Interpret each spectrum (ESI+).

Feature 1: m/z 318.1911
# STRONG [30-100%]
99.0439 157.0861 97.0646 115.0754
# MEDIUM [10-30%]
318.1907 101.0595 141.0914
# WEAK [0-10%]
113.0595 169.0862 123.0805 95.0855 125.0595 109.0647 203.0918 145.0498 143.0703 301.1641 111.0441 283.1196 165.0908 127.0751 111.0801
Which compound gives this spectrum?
The ion is C15H28NO6+. Confidence 0.99. RT = 9.0 min.
Assigned peaks: m/z 95.0855 C7H11+ | m/z 97.0646 C6H9O+ | m/z 99.0439 C5H7O2+ | m/z 101.0595 C5H9O2+ | m/z 109.0647 C7H9O+ | m/z 111.0441 C6H7O2+ | m/z 113.0595 C6H9O2+ | m/z 115.0754 C6H11O2+ | m/z 123.0805 C8H11O+ | m/z 125.0595 C7H9O2+ | m/z 141.0914 C8H13O2+ | m/z 143.0703 C7H11O3+ | m/z 145.0498 C6H9O4+ | m/z 157.0861 C8H13O3+ | m/z 169.0862 C9H13O3+ | m/z 203.0918 C9H15O5+ | m/z 301.1641 C15H25O6+ | m/z 318.1907 C15H28NO6+ (precursor)

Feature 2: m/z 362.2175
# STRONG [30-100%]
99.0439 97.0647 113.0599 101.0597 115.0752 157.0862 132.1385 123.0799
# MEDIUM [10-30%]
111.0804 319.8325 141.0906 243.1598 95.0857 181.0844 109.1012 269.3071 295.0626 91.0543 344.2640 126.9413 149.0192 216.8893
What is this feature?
The ion is C17H32NO7+. Confidence 0.97. RT = 9.3 min.
Assigned peaks: m/z 91.0543 C7H7+ | m/z 95.0857 C7H11+ | m/z 97.0647 C6H9O+ | m/z 99.0439 C5H7O2+ | m/z 101.0597 C5H9O2+ | m/z 109.1012 C8H13+ | m/z 111.0804 C7H11O+ | m/z 113.0599 C6H9O2+ | m/z 115.0752 C6H11O2+ | m/z 123.0799 C8H11O+ | m/z 141.0906 C8H13O2+ | m/z 157.0862 C8H13O3+ | m/z 243.1598 C13H23O4+

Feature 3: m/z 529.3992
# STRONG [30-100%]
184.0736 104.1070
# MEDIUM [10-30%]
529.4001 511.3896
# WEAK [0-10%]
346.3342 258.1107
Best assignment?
Formula only (level 4): ion C32H53N2O4+; adduct uncertain. RT = 7.7 min.
Assigned peaks: m/z 104.1070 C5H14NO+ | m/z 184.0736 C9H12O4+• | m/z 511.3896 C32H51N2O3+ | m/z 529.4001 C32H53N2O4+ (precursor)

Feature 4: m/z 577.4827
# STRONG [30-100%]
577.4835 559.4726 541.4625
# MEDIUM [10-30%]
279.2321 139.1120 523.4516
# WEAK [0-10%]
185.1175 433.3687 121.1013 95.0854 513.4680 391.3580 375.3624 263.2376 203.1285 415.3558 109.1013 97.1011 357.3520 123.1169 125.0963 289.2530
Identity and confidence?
The ion is C36H65O5+. Confidence 0.99. RT = 9.0 min.
Assigned peaks: m/z 95.0854 C7H11+ | m/z 97.1011 C7H13+ | m/z 109.1013 C8H13+ | m/z 121.1013 C9H13+ | m/z 123.1169 C9H15+ | m/z 125.0963 C8H13O+ | m/z 139.1120 C9H15O+ | m/z 185.1175 C10H17O3+ | m/z 203.1285 C10H19O4+ | m/z 263.2376 C18H31O+ | m/z 279.2321 C18H31O2+ | m/z 289.2530 C20H33O+ | m/z 357.3520 C26H45+ | m/z 375.3624 C26H47O+ | m/z 391.3580 C26H47O2+ | m/z 415.3558 C28H47O2+ | m/z 433.3687 C28H49O3+ | m/z 513.4680 C35H61O2+ | m/z 523.4516 C36H59O2+ | m/z 541.4625 C36H61O3+ | m/z 559.4726 C36H63O4+ | m/z 577.4835 C36H65O5+ (precursor)

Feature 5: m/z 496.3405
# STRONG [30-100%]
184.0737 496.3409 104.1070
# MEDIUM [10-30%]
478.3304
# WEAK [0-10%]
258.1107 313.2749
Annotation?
[M+H]+ of LPC 16:0, C24H50NO7P (rule-based lipid annotation). RT = 7.9 min.
Assigned peaks: m/z 104.1070 C5H14NO+ | m/z 184.0737 C5H15NO4P+ | m/z 478.3304 C24H49NO6P+ | m/z 496.3409 C24H51NO7P+ (precursor)

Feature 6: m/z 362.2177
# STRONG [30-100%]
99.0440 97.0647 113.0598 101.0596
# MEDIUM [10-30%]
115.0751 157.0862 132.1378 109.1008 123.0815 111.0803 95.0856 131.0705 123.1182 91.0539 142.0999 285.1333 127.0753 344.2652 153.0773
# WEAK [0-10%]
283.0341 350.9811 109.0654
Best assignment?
The ion is C17H32NO7+. Confidence 0.97. RT = 8.8 min.
Assigned peaks: m/z 91.0539 C7H7+ | m/z 95.0856 C7H11+ | m/z 97.0647 C6H9O+ | m/z 99.0440 C5H7O2+ | m/z 101.0596 C5H9O2+ | m/z 109.0654 C7H9O+ | m/z 109.1008 C8H13+ | m/z 111.0803 C7H11O+ | m/z 113.0598 C6H9O2+ | m/z 115.0751 C6H11O2+ | m/z 123.0815 C8H11O+ | m/z 127.0753 C7H11O2+ | m/z 131.0705 C6H11O3+ | m/z 157.0862 C8H13O3+ | m/z 285.1333 C14H21O6+

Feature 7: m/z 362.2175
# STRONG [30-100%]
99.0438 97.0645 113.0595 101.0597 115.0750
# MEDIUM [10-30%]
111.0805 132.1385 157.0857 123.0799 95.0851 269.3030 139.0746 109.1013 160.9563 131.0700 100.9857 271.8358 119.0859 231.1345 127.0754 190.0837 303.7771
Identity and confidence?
The ion is C17H32NO7+. Confidence 0.97. RT = 8.6 min.
Assigned peaks: m/z 95.0851 C7H11+ | m/z 97.0645 C6H9O+ | m/z 99.0438 C5H7O2+ | m/z 101.0597 C5H9O2+ | m/z 109.1013 C8H13+ | m/z 111.0805 C7H11O+ | m/z 113.0595 C6H9O2+ | m/z 115.0750 C6H11O2+ | m/z 119.0859 C9H11+ | m/z 123.0799 C8H11O+ | m/z 127.0754 C7H11O2+ | m/z 131.0700 C6H11O3+ | m/z 139.0746 C8H11O2+ | m/z 157.0857 C8H13O3+

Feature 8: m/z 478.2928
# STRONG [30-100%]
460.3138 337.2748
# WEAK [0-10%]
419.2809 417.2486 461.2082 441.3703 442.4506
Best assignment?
LPE 18:2, C23H44NO7P, [M+H]+; lysophosphatidylethanolamine by its class-specific fragments. RT = 7.2 min.
Assigned peaks: m/z 337.2748 C21H37O3+

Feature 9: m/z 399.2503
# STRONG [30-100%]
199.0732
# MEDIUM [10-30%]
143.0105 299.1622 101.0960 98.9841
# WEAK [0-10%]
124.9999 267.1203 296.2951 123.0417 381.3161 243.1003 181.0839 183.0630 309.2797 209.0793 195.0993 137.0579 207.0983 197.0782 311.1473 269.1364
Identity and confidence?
Level 3: C18H39O7P | [M+H]+ | Tri(butoxyethyl)phosphate or isomer | O(CCCC)CCOP(=O)(OCCOCCCC)OCCOCCCC. Compound class: Organic acids and derivatives > Organic phosphoric acids and derivatives. RT = 8.3 min.
Assigned peaks: m/z 124.9999 C2H6O4P+ | m/z 143.0105 C2H8O5P+ | m/z 199.0732 C6H16O5P+ | m/z 243.1003 C8H20O6P+ | m/z 299.1622 C12H28O6P+

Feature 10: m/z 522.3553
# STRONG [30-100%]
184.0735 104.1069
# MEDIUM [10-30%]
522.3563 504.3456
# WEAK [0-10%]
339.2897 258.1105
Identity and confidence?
Lipid: LPC 18:1 (C26H52NO7P, [M+H]+). RT = 7.8 min.
Assigned peaks: m/z 104.1069 C5H14NO+ | m/z 184.0735 C5H15NO4P+ | m/z 504.3456 C26H51NO6P+ | m/z 522.3563 C26H53NO7P+ (precursor)

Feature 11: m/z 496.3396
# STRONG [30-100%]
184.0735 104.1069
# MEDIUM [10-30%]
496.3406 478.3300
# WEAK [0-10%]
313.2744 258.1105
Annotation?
Fragments are those of a lysophosphatidylcholine. Mass fits LPC 16:0, C24H50NO7P, as [M+H]+. RT = 7.7 min.
Assigned peaks: m/z 104.1069 C5H14NO+ | m/z 184.0735 C5H15NO4P+ | m/z 478.3300 C24H49NO6P+ | m/z 496.3406 C24H51NO7P+ (precursor)

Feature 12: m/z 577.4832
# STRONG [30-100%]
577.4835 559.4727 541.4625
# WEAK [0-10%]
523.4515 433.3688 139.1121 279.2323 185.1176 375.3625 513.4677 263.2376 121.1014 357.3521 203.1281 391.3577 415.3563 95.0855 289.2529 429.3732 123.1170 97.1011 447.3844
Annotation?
The ion is C36H65O5+. Confidence 0.99. RT = 8.7 min.
Assigned peaks: m/z 95.0855 C7H11+ | m/z 121.1014 C9H13+ | m/z 139.1121 C9H15O+ | m/z 185.1176 C10H17O3+ | m/z 203.1281 C10H19O4+ | m/z 263.2376 C18H31O+ | m/z 279.2323 C18H31O2+ | m/z 289.2529 C20H33O+ | m/z 357.3521 C26H45+ | m/z 375.3625 C26H47O+ | m/z 391.3577 C26H47O2+ | m/z 415.3563 C28H47O2+ | m/z 429.3732 C29H49O2+ | m/z 433.3688 C28H49O3+ | m/z 513.4677 C35H61O2+ | m/z 523.4515 C36H59O2+ | m/z 541.4625 C36H61O3+ | m/z 559.4727 C36H63O4+ | m/z 577.4835 C36H65O5+ (precursor)

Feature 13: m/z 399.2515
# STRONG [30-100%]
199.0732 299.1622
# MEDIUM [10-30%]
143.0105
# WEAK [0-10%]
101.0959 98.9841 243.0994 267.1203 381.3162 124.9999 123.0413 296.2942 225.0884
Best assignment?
Level 2: Tri(butoxyethyl)phosphate | C18H39O7P | [M+H]+ | CCCCOCCOP(=O)(OCCOCCCC)OCCOCCCC. Compound class: Organic acids and derivatives > Organic phosphoric acids and derivatives. RT = 8.7 min.
Assigned peaks: m/z 98.9841 H4O4P+ | m/z 101.0959 C6H13O+ | m/z 124.9999 C2H6O4P+ | m/z 143.0105 C2H8O5P+ | m/z 199.0732 C6H16O5P+ | m/z 225.0884 C8H18O5P+ | m/z 243.0994 C8H20O6P+ | m/z 299.1622 C12H28O6P+

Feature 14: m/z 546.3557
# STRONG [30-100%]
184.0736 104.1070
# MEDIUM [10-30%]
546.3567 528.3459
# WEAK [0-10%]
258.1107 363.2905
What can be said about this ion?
[M+H]+ of LPC 20:3, C28H52NO7P (rule-based lipid annotation). RT = 7.3 min.
Assigned peaks: m/z 104.1070 C5H14NO+ | m/z 184.0736 C5H15NO4P+ | m/z 528.3459 C28H51NO6P+ | m/z 546.3567 C28H53NO7P+ (precursor)

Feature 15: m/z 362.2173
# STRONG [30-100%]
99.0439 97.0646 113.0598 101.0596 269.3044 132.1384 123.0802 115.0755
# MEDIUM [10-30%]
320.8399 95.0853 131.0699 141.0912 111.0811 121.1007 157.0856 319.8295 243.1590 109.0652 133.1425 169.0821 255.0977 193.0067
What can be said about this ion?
The ion is C17H32NO7+. Confidence 0.97. RT = 9.0 min.
Assigned peaks: m/z 95.0853 C7H11+ | m/z 97.0646 C6H9O+ | m/z 99.0439 C5H7O2+ | m/z 101.0596 C5H9O2+ | m/z 109.0652 C7H9O+ | m/z 111.0811 C7H11O+ | m/z 113.0598 C6H9O2+ | m/z 115.0755 C6H11O2+ | m/z 121.1007 C9H13+ | m/z 123.0802 C8H11O+ | m/z 131.0699 C6H11O3+ | m/z 141.0912 C8H13O2+ | m/z 157.0856 C8H13O3+ | m/z 243.1590 C13H23O4+

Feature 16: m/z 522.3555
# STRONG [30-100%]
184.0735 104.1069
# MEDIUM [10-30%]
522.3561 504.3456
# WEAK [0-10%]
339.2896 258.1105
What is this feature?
Fragments are those of a lysophosphatidylcholine. Mass fits LPC 18:1, C26H52NO7P, as [M+H]+. RT = 8.1 min.
Assigned peaks: m/z 104.1069 C5H14NO+ | m/z 184.0735 C5H15NO4P+ | m/z 504.3456 C26H51NO6P+ | m/z 522.3561 C26H53NO7P+ (precursor)

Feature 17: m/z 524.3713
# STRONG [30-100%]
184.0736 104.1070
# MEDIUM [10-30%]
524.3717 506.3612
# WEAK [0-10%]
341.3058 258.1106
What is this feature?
[M+H]+ of LPC 18:0, C26H54NO7P (rule-based lipid annotation). RT = 9.1 min.
Assigned peaks: m/z 104.1070 C5H14NO+ | m/z 184.0736 C5H15NO4P+ | m/z 506.3612 C26H53NO6P+ | m/z 524.3717 C26H55NO7P+ (precursor)

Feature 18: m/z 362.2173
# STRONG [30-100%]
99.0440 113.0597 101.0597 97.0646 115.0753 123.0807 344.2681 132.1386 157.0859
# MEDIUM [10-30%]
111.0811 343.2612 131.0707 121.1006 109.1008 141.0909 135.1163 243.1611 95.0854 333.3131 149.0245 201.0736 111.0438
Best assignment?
The ion is C17H32NO7+. Confidence 0.97. RT = 7.4 min.
Assigned peaks: m/z 95.0854 C7H11+ | m/z 97.0646 C6H9O+ | m/z 99.0440 C5H7O2+ | m/z 101.0597 C5H9O2+ | m/z 109.1008 C8H13+ | m/z 111.0438 C6H7O2+ | m/z 111.0811 C7H11O+ | m/z 113.0597 C6H9O2+ | m/z 115.0753 C6H11O2+ | m/z 121.1006 C9H13+ | m/z 123.0807 C8H11O+ | m/z 131.0707 C6H11O3+ | m/z 135.1163 C10H15+ | m/z 141.0909 C8H13O2+ | m/z 157.0859 C8H13O3+ | m/z 243.1611 C16H21NO+•

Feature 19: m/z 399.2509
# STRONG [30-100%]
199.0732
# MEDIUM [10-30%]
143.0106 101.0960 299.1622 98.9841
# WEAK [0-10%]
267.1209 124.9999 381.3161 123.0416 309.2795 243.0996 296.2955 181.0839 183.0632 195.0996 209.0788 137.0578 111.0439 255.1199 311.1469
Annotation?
C18H39O7P, [M+H]+: Tri(butoxyethyl)phosphate or an isomer (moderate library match). CCCCOCCOP(=O)(OCCOCCCC)OCCOCCCC. Class: Organic phosphoric acids and derivatives. RT = 8.9 min.
Assigned peaks: m/z 124.9999 C2H6O4P+ | m/z 143.0106 C2H8O5P+ | m/z 199.0732 C6H16O5P+ | m/z 243.0996 C8H20O6P+ | m/z 299.1622 C12H28O6P+

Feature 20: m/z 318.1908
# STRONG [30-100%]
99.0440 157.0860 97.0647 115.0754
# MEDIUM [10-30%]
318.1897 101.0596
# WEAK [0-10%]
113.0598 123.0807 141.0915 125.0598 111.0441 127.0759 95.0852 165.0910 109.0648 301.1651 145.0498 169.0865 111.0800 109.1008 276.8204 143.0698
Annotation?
The ion is C15H28NO6+. Confidence 0.99. RT = 8.9 min.
Assigned peaks: m/z 95.0852 C7H11+ | m/z 97.0647 C6H9O+ | m/z 99.0440 C5H7O2+ | m/z 101.0596 C5H9O2+ | m/z 109.0648 C7H9O+ | m/z 111.0441 C6H7O2+ | m/z 113.0598 C6H9O2+ | m/z 115.0754 C6H11O2+ | m/z 123.0807 C8H11O+ | m/z 125.0598 C7H9O2+ | m/z 127.0759 C7H11O2+ | m/z 141.0915 C8H13O2+ | m/z 145.0498 C6H9O4+ | m/z 157.0860 C8H13O3+ | m/z 165.0910 C10H13O2+ | m/z 169.0865 C9H13O3+ | m/z 301.1651 C15H25O6+ | m/z 318.1897 C15H28NO6+ (precursor)

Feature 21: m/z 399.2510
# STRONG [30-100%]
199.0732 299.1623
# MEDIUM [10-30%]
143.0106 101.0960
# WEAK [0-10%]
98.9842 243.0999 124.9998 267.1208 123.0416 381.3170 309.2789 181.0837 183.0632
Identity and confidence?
[M+H]+ of C18H39O7P. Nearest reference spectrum Tri(butoxyethyl)phosphate, CCCCOCCOP(=O)(OCCOCCCC)OCCOCCCC; the fit is partial, so an isomer is as likely. Belongs to Organic acids and derivatives > Organic phosphoric acids and derivatives. RT = 9.4 min.
Assigned peaks: m/z 98.9842 H4O4P+ | m/z 101.0960 C6H13O+ | m/z 124.9998 C2H6O4P+ | m/z 143.0106 C2H8O5P+ | m/z 199.0732 C6H16O5P+ | m/z 243.0999 C8H20O6P+ | m/z 299.1623 C12H28O6P+

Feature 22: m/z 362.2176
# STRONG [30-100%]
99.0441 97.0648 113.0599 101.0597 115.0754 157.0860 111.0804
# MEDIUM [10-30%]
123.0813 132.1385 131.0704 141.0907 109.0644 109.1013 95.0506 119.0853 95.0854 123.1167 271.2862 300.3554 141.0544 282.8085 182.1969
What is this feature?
The ion is C17H32NO7+. Confidence 0.97. RT = 8.2 min.
Assigned peaks: m/z 95.0854 C7H11+ | m/z 97.0648 C6H9O+ | m/z 99.0441 C5H7O2+ | m/z 101.0597 C5H9O2+ | m/z 109.0644 C7H9O+ | m/z 109.1013 C8H13+ | m/z 111.0804 C7H11O+ | m/z 113.0599 C6H9O2+ | m/z 115.0754 C6H11O2+ | m/z 119.0853 C9H11+ | m/z 123.0813 C8H11O+ | m/z 123.1167 C9H15+ | m/z 131.0704 C6H11O3+ | m/z 141.0544 C7H9O3+ | m/z 141.0907 C8H13O2+ | m/z 157.0860 C8H13O3+

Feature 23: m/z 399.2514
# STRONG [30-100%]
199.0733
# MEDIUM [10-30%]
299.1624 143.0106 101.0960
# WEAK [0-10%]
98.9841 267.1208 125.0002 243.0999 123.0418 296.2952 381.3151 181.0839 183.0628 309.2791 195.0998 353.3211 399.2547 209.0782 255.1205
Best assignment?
C18H39O7P, [M+H]+: Tri(butoxyethyl)phosphate or an isomer (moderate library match). CCCCOCCOP(=O)(OCCOCCCC)OCCOCCCC. Compound class: Organic acids and derivatives > Organic phosphoric acids and derivatives. RT = 8.5 min.
Assigned peaks: m/z 98.9841 H4O4P+ | m/z 101.0960 C6H13O+ | m/z 125.0002 C2H6O4P+ | m/z 143.0106 C2H8O5P+ | m/z 199.0733 C6H16O5P+ | m/z 243.0999 C8H20O6P+ | m/z 299.1624 C12H28O6P+ | m/z 399.2547 C18H40O7P+ (precursor)

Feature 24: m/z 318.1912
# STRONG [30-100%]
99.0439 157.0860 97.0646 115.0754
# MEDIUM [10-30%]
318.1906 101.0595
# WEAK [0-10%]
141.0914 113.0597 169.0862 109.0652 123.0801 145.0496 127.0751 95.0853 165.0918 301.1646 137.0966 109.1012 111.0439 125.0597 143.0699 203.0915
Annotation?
The ion is C15H28NO6+. Confidence 0.99. RT = 9.4 min.
Assigned peaks: m/z 95.0853 C7H11+ | m/z 97.0646 C6H9O+ | m/z 99.0439 C5H7O2+ | m/z 101.0595 C5H9O2+ | m/z 109.0652 C7H9O+ | m/z 113.0597 C6H9O2+ | m/z 115.0754 C6H11O2+ | m/z 123.0801 C8H11O+ | m/z 127.0751 C7H11O2+ | m/z 141.0914 C8H13O2+ | m/z 145.0496 C6H9O4+ | m/z 157.0860 C8H13O3+ | m/z 165.0918 C10H13O2+ | m/z 169.0862 C9H13O3+ | m/z 318.1906 C15H28NO6+ (precursor)

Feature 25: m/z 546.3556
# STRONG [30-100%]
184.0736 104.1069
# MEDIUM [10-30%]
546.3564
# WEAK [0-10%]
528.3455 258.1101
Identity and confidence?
Level 3: LPC 20:3 | C28H52NO7P | [M+H]+. RT = 7.4 min.
Assigned peaks: m/z 104.1069 C5H14NO+ | m/z 184.0736 C5H15NO4P+ | m/z 528.3455 C28H51NO6P+ | m/z 546.3564 C28H53NO7P+ (precursor)

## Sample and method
Species: Homo sapiens
Instrument: LTQ Velos ETD
Study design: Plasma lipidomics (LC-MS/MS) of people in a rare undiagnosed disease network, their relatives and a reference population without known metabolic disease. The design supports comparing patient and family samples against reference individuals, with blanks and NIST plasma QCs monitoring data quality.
Sample metadata: clinical group: reference population, no known metabolic disease; material: blood plasma; method: LC-MS/MS lipidomics positive mode
Project: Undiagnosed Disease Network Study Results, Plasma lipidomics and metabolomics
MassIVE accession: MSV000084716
